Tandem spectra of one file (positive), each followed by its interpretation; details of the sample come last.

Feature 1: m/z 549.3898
main peaks [15-100%]	100.076 [C5H10NO+]	101.060 [C5H9O2+]	118.086 [C5H12NO2+]	140.071 [C7H10NO2+]	175.108 [C7H15N2O3+]	321.258	339.268 [C24H35O+]	396.289 [C23H40O5+•]	513.368 [C31H49N2O4+ loss of 2 H2O]	531.380 [C31H51N2O5+ loss of H2O]	549.383 [C31H53N2O6+ precursor]
other peaks [0-15%]	112.076	114.055 [C5H8NO2+]	157.097 [C7H13N2O2+]	211.147	229.159 [C16H21O+]	295.241 [C22H31+]	297.258	414.299 [C26H40NO3+]	447.182	503.232	508.236
Assignment: Ion C31H53N2O6+, likely [M+H]+ of C31H52N2O6; structure open. Likely class: Steroids and steroid derivatives. tR 365 s.

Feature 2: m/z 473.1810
main peaks [15-100%]	314.128 [C20H16N3O+]	342.123 [C21H16N3O2+]	432.280
other peaks [0-15%]	185.071 [C11H9N2O+]	213.066 [C12H9N2O2+]	296.118	414.300	431.276
Assignment: Ion C26H25N4O5+, likely [M+H]+ of C26H24N4O5; structure open. Likely class: Carboxylic acids and derivatives. tR 362 s.
Candidates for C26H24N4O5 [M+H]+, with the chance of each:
- O=C(NC(Cc1ccccc1)C(=O)N1CC(O)CC1C(=O)O)c1cc2c(cn1)[nH]c1ccccc12 (in silico) 0.11
- something else 0.89

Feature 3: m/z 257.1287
main peaks [15-100%]	215.081 [C12H11N2O2+ loss of C3H6]	257.128 [C15H17N2O2+ precursor]
other peaks [0-15%]	91.055	94.066 [C6H8N+]	95.086	97.102	109.101	121.076	123.044 [C7H7O2+]	138.079	139.087	164.070 [C9H10NO2+ loss of C6H7N]	170.060 [C11H8NO+ loss of C4H9NO]	172.075 [C11H10NO+ loss of C4H7NO]	187.087 [C11H11N2O+ loss of C4H6O]	192.994	200.070 [C12H10NO2+ loss of C3H7N]	201.078	203.179	211.123	216.088	221.190
Assignment: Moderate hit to IPPD-Q, CC(C)NC1=CC(=O)C(Nc2ccccc2)=CC1=O; C15H16N2O2 as [M+H]+. The formula is firmer than the structure. tR 367 s.

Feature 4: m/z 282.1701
main peaks [15-100%]	83.086 [C6H11+]	111.081 [C7H11O+]	129.091 [C7H13O2+]
other peaks [0-15%]	91.055 [C7H7+]	105.070	265.143 [C15H21O4+ loss of NH3]
Assignment: Composition C15H24NO4+; not identified further. Likely class: Fatty Acyls. tR 367 s.

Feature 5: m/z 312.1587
main peaks [15-100%]	121.065 [C8H9O+]	256.133 [C16H18NO2+ loss of C3H4O]	312.159 [C19H22NO3+ precursor]
other peaks [0-15%]	91.055 [C7H7+]	105.070 [C8H9+]	138.091 [C8H12NO+]	176.107 [C11H14NO+]	194.118 [C11H16NO2+]	237.148	239.106	248.210	276.204
Assignment: Composition C19H22NO3+; not identified further. tR 368 s.

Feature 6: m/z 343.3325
main peaks [15-100%]	84.081 [C5H10N+]	86.097 [C5H12N+]	102.092 [C5H12NO+]	119.118 [C5H15N2O+]	343.332 [C20H43N2O2+ precursor]
other peaks [0-15%]	81.070	83.086	85.089	85.102	91.055	95.086 [C7H11+]	101.108 [C5H13N2+]	109.101	121.076	147.092	326.305 [C20H40NO2+ loss of NH3]
Assignment: Ion C20H43N2O2+, likely [M+H]+ of C20H42N2O2; structure open. tR 362 s.

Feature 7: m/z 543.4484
main peaks [15-100%]	84.081 [C5H10N+]	102.092 [C5H12NO+]	201.123 [C9H17N2O3+]	425.338 [C24H45N2O4+]	543.445 [C29H59N4O5+ precursor]
other peaks [0-15%]	100.040 [C4H6NO2+]	112.040	119.118 [C5H15N2O+]	137.107	138.091 [C8H12NO+]	154.086 [C8H12NO2+]	165.102 [C9H13N2O+]	183.113	326.305 [C20H40NO2+]	372.194	507.363	526.328
Assignment: Ion C29H59N4O5+, likely [M+H]+ of C29H58N4O5; structure open. Likely class: Fatty Acyls. tR 363 s.
Candidates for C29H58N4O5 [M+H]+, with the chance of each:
- CC(C)CCCCCCCCCCCC(=O)N(O)CCCCCNC(=O)CCC(=O)N(O)CCCCCN (in silico) 0.16
- CCCCCCCCCCCCCCC(=O)N(O)CCCCCNC(=O)CCC(=O)N(O)CCCCCN (in silico) 0.03
- something else 0.81

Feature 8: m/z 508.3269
main peaks [15-100%]	209.133 [C16H17+]	227.143 [C16H19O+]	319.242	337.252	412.284 [C26H38NO3+ loss of C2H8O4]
other peaks [0-15%]	76.040 [C2H6NO2+]	95.086	105.070 [C8H9+]	107.086 [C8H11+]	147.117 [C11H15+]	158.081 [C7H12NO3+]	159.117 [C12H15+]	185.133 [C14H17+]	199.148 [C15H19+]	211.148 [C16H19+]	213.164 [C16H21+]	223.148 [C17H19+]	225.163 [C17H21+]	227.178 [C17H23+]	229.159 [C16H21O+]	241.194 [C18H25+]	472.303
Assignment: Ion C28H46NO7+, likely [M+H]+ of C28H45NO7; structure open. Likely class: Steroids and steroid derivatives. tR 365 s.

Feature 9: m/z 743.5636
main peaks [15-100%]	84.081 [C5H10N+]	102.092 [C5H12NO+]	201.123 [C9H17N2O3+]	319.234 [C14H31N4O4+]	743.564 [C38H75N6O8+ precursor]
other peaks [0-15%]	100.040 [C4H6NO2+]	112.040	119.118	122.097	137.107	138.091 [C8H12NO+]	154.086 [C8H12NO2+]	165.102 [C9H13N2O+]	166.086	168.102	183.113 [C9H15N2O2+]	326.305	401.239 [C18H33N4O6+]	425.337 [C24H45N2O4+]	625.454
Assignment: Ion C38H75N6O8+, likely [M+H]+ of C38H74N6O8; structure open. Likely class: Fatty Acyls. tR 361 s.
Candidates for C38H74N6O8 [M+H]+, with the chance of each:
- CC(C)CCCCCCCCCCCC(=O)N(O)CCCCCNC(=O)CCC(=O)N(O)CCCCCNC(=O)CCC(=O)N(O)CCCCCN 0.30
- something else 0.70

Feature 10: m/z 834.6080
main peaks [15-100%]	355.263 [C24H35O2+]	373.273 [C24H37O3+]
other peaks [0-15%]	213.164	245.153	319.242 [C24H31+]	337.252 [C24H33O+]	391.284	426.321 [C24H44NO5+]
Assignment: Composition C48H84NO10+; not identified further. tR 360 s.

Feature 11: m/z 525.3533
main peaks [15-100%]	209.132 [C16H17+]	319.242	337.252	412.284 [C26H38NO3+]
other peaks [0-15%]	76.040 [C2H6NO2+]	158.081 [C7H12NO3+]	159.117 [C12H15+]	185.132	199.148 [C15H19+]	211.148	213.164 [C16H21+]	223.148	225.163	227.143 [C16H19O+]	227.178	241.195	295.241	430.295 [C26H40NO4+ loss of C2H9NO3]	448.306	472.306 [C28H42NO5+ loss of 2 H2O + NH3]	490.316 [C28H44NO6+ loss of H2O + NH3]	508.328
Assignment: Ion C28H49N2O7+, likely [M+NH4]+ of C28H45NO7; structure open. Likely class: Steroids and steroid derivatives. tR 364 s.

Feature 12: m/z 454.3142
main peaks [15-100%]	355.263 [C24H35O2+ loss of CH9NO4]	373.274 [C24H37O3+ loss of CH7NO3]
other peaks [0-15%]	93.070 [C7H9+]	95.086 [C7H11+]	105.070 [C8H9+]	107.086 [C8H11+]	119.086 [C9H11+]	121.101 [C9H13+]	133.101 [C10H13+]	145.101 [C11H13+]	147.117 [C11H15+]	159.117 [C12H15+]	199.148 [C15H19+]	213.163 [C16H21+]	227.143 [C16H19O+]	227.179 [C17H23+]	241.195 [C18H25+]	245.153 [C16H21O2+]	247.168 [C16H23O2+]	319.242 [C24H31+]	337.252 [C24H33O+]	454.312 [C25H44NO6+ precursor]
Assignment: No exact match. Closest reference: a known compound, CC(CCC(=O)O)C1CCC2C3C(O)CC4CC(NCC(=O)O)CCC4(C)C3CC(O)C12C ([M+H]+ 466.3163), shifted by -12.0000 (-C). (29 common, 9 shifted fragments) That gives C25H43NO6 ([M+H]+). Treat the relationship as a lead only. tR 366 s.

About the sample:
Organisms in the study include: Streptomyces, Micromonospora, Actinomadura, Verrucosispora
MS platform: Q Exactive
Preparation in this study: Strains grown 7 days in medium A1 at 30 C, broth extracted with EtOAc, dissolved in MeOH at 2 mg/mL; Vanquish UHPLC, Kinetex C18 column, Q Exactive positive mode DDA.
Extract: ethyl acetate
Strain: PTE-030
Method: Q Exactive, C18, positive mode
Time: 7 days
Medium: medium A1
Material: bacterial culture crude extract
Title: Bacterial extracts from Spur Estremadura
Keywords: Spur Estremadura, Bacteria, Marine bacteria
